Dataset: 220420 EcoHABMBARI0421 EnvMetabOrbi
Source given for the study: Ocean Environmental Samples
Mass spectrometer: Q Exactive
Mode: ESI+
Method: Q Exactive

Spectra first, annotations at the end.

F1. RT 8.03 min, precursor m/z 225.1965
tall (over 33%) | 180.175 [C12H22N+ (loss of CH3NO)]
medium (8 to 33%) | 124.112 [C8H14N+ (loss of C5H11NO)] / 138.128 [C9H16N+ (loss of C4H9NO)] / 163.148 [C12H19+ (loss of CH6N2O)] / 208.170 [C13H22NO+ (loss of NH3)]
short (up to 8%) | 81.070 [C6H9+ (loss of C7H16N2O)] / 93.070 [C7H9+ (loss of C6H16N2O)] / 95.086 [C7H11+ (loss of C6H14N2O)] / 96.081 [C6H10N+ (loss of C7H15NO)] / 107.086 [C8H11+ (loss of C5H14N2O)] / 110.097 [C7H12N+ (loss of C6H13NO)] / 121.101 [C9H13+ (loss of C4H12N2O)] / 190.159 [C13H20N+ (loss of H2O + NH3)] / 225.197 [precursor]
F2. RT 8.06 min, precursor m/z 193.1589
tall (over 33%) | 119.086 [C9H11+ (loss of C4H10O)] / 133.101 [C10H13+ (loss of C3H8O)] / 147.117 [C11H15+ (loss of C2H6O)] / 175.149 [C13H19+ (loss of H2O)] / 193.159 [precursor]
medium (8 to 33%) | 81.070 [C6H9+ (loss of C7H12O)] / 91.054 [C7H7+ (loss of C6H14O)] / 93.070 [C7H9+ (loss of C6H12O)] / 95.086 [C7H11+ (loss of C6H10O)] / 105.070 [C8H9+ (loss of C5H12O)] / 107.086 [C8H11+ (loss of C5H10O)] / 107.960 / 109.101 [C8H13+ (loss of C5H8O)] / 135.117 [C10H15+ (loss of C3H6O)]
F3. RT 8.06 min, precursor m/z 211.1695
tall (over 33%) | 81.070 [C6H9+ (loss of C7H14O2)] / 95.086 [C7H11+ (loss of C6H12O2)] / 109.101 [C8H13+ (loss of C5H10O2)] / 175.148 [C13H19+ (loss of 2 H2O)]
medium (8 to 33%) | 80.948 / 83.086 [C6H11+ (loss of C7H12O2)] / 93.070 [C7H9+ (loss of C6H14O2)] / 97.101 [C7H13+ (loss of C6H10O2)] / 107.086 [C8H11+ (loss of C5H12O2)] / 119.086 / 133.101 [C10H13+ (loss of C3H10O2)] / 147.117 [C11H15+ (loss of C2H8O2)] / 168.102 / 193.159 [C13H21O+ (loss of H2O)]
F4. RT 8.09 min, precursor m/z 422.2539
tall (over 33%) | 135.081 [C9H11O+] / 179.107 [C11H15O2+] / 223.133 [C13H19O3+ (loss of C10H17NO3)]
short (up to 8%) | 107.049 [C7H7O+]
F5. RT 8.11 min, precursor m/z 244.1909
tall (over 33%) | 212.165 [C12H22NO2+ (loss of CH4O)]
medium (8 to 33%) | 83.086 [C6H11+ (loss of C7H15NO3)] / 149.133 [C11H17+ (loss of C2H9NO3)] / 166.159 [C11H20N+ (loss of C2H6O3)] / 167.143 [C11H19O+ (loss of C2H7NO2)] / 194.154 [C12H20NO+ (loss of CH6O2)]
short (up to 8%) | 81.070 [C6H9+ (loss of C7H17NO3)] / 93.070 [C7H9+ (loss of C6H17NO3)] / 97.065 [C6H9O+ (loss of C7H17NO2)] / 107.086 [C8H11+ (loss of C5H15NO3)] / 121.101 [C9H13+ (loss of C4H13NO3)] / 159.117 [C12H15+ (loss of CH11NO3)] / 177.128 [C12H17O+ (loss of CH9NO2)] / 184.170 [C11H22NO+ (loss of C2H4O2)]
F6. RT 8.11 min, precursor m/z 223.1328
tall (over 33%) | 135.081 [C9H11O+ (loss of C4H8O2)] / 223.133 [precursor]
medium (8 to 33%) | 95.086 [C7H11+ (loss of C6H8O3)] / 107.049 [C7H7O+ (loss of C6H12O2)] / 145.101 [C11H13+ (loss of C2H6O3)] / 149.024 / 205.159
short (up to 8%) | 89.060 / 121.101 [C9H13+ (loss of C4H6O3)] / 147.117 [C11H15+ (loss of C2H4O3)] / 163.112 [C11H15O+ (loss of C2H4O2)] / 165.127 [C11H17O+ (loss of C2H2O2)] / 177.055 / 187.148
F7. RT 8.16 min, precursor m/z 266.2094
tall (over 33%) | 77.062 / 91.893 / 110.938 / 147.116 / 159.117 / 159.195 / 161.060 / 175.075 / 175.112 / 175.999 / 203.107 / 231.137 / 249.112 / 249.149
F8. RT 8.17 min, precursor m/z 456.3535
tall (over 33%) | 117.091 [C6H13O2+] / 175.133 [C9H19O3+]
medium (8 to 33%) | 80.948 / 115.076 [C6H11O2+] / 233.175 [C12H25O4+] / 315.007 / 439.325
short (up to 8%) | 83.001 / 83.905 / 99.081 [C6H11O+] / 101.096 [C6H13O+] / 122.914 / 131.106 [C7H15O2+] / 314.974
F9. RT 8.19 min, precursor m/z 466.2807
tall (over 33%) | 135.081 [C9H11O+] / 179.107 [C11H15O2+] / 223.133 [C13H19O3+]
medium (8 to 33%) | 267.159 [C15H23O4+ (loss of C10H17NO3)]
short (up to 8%) | 89.060 / 107.049 / 133.086 / 161.096 [C11H13O+]
F10. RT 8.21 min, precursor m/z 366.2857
tall (over 33%) | 99.081 [C6H11O+] / 157.123 [C9H17O2+] / 243.196
medium (8 to 33%) | 81.070 [C6H9+] / 97.065 [C6H9O+] / 115.076 [C6H11O2+] / 117.091 [C6H13O2+] / 175.133 [C9H19O3+ (loss of C9H21NO3)] / 349.259 [C18H37O6+ (loss of NH3)]
short (up to 8%) | 101.096 [C6H13O+] / 109.101 [C8H13+] / 151.097 [C6H15O4+] / 215.164 / 349.165
F11. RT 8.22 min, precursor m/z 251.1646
tall (over 33%) | 251.164 [precursor]
medium (8 to 33%) | 147.117 [C11H15+ (loss of C4H8O3)] / 157.102 [C12H13+ (loss of C3H10O3)] / 175.112 [C12H15O+ (loss of C3H8O2)] / 205.159 [C14H21O+ (loss of CH2O2)] / 215.143 [C15H19O+ (loss of 2 H2O)] / 233.154 [C15H21O2+ (loss of H2O)]
short (up to 8%) | 105.070 [C8H9+ (loss of C7H14O3)] / 137.060 [C8H9O2+ (loss of C7H14O)] / 145.101 [C11H13+ (loss of C4H10O3)] / 163.112 [C11H15O+ (loss of C4H8O2)] / 187.148 [C14H19+ (loss of CH2O2 + H2O)] / 197.133 [C15H17+ (loss of 3 H2O)] / 219.138 [C14H19O2+ (loss of CH4O)]
F12. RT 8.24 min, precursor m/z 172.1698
tall (over 33%) | 172.170 [precursor]
medium (8 to 33%) | 116.107 [C6H14NO+ (loss of C4H8)] / 130.159 [C8H20N+ (loss of C2H2O)]
short (up to 8%) | 100.112 [C6H14N+ (loss of C4H8O)] / 101.115 / 143.150

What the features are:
F1 (225.1965): The ion is C13H25N2O+.
F2 (193.1589): The ion is C13H21O+.
F3 (211.1695): The ion is C13H23O2+.
F4 (422.2539): The ion is C23H36NO6+.
F5 (244.1909): The ion is C13H26NO3+. Likely class: Fatty Acyls.
F6 (223.1328): Likely formula C13H18O3 ([M+H]+, ion C13H19O3+).
F7 (266.2094): No annotation.
F8 (456.3535): Likely formula C22H46O8 ([M+NH4]+, ion C22H50NO8+). Likely class: Organooxygen compounds.
Possible structures for C22H46O8 [M+NH4]+ (probability): COC(C)COC(C)COC(C)COC(C)COC(C)COC(C)COC(C)CO, p=0.09 | COCC(C)OCC(C)OCC(C)OCC(C)OCC(C)OCC(C)OCC(C)O, p=0.07 | something else, p=0.84
F9 (466.2807): The ion is C25H40NO7+.
F10 (366.2857): Likely formula C18H36O6 ([M+NH4]+, ion C18H40NO6+).
F11 (251.1646): Likely formula C15H22O3 ([M+H]+, ion C15H23O3+).
F12 (172.1698): Likely formula C10H21NO ([M+H]+, ion C10H22NO+).
Possible structures for C10H21NO [M+H]+ (probability): N,N-Dibutylacetamide, CCCCN(CCCC)C(C)=O, p=0.30 | something else, p=0.70
